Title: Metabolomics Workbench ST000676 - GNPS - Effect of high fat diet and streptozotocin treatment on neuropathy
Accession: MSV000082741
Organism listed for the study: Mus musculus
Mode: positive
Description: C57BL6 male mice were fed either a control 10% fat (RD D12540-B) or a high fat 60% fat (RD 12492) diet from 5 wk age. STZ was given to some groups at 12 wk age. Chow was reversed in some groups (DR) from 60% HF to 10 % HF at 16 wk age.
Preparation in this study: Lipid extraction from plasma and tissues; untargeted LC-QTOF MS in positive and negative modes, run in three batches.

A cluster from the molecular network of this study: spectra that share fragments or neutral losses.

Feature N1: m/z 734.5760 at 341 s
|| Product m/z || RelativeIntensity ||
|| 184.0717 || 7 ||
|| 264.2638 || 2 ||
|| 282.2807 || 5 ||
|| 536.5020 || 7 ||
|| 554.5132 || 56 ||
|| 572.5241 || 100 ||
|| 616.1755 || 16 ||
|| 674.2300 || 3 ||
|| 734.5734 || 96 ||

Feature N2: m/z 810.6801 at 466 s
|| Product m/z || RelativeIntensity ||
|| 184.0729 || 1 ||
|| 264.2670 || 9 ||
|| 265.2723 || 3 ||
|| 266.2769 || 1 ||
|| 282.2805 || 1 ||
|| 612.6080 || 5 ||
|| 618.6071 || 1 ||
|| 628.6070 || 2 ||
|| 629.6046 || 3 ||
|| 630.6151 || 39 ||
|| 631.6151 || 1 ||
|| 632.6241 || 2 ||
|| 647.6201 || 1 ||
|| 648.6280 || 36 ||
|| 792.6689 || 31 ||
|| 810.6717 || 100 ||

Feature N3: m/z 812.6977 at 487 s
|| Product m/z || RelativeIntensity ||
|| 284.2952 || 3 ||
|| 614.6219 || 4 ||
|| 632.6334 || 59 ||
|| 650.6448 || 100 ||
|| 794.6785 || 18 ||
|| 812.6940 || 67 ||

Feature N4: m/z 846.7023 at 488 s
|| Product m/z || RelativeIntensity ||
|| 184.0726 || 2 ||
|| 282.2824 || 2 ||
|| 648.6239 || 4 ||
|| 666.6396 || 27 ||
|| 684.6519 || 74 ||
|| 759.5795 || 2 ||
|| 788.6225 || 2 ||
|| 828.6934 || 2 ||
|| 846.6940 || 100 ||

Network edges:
N3 to N4: +34.0046, +H2O2
N2 to N3: +2.0176, +H2
N1 to N4: +112.1263, +C8H16

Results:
N3: Assigned ions: 650.6448 C42H84NO3+, 632.6334 C42H82NO2+, 614.6219 C42H80NO+. C48H94NO8+; most likely C48H93NO8 as [M+H]+. No structure assigned. Likely class: Sphingolipids.
N4: C48H96NO10+; most likely C48H95NO10 as [M+H]+. No structure assigned. Likely class: Sphingolipids.
N2: Level 3: related to HexCer 42:1;O4, with -H2O2 (-34.0055 Da). So [M+H]+ of C48H91NO8. The formula is firmer than the structure.
N1: C40H80NO10+; most likely C40H79NO10 as [M+H]+. No structure assigned. Likely class: Sphingolipids.
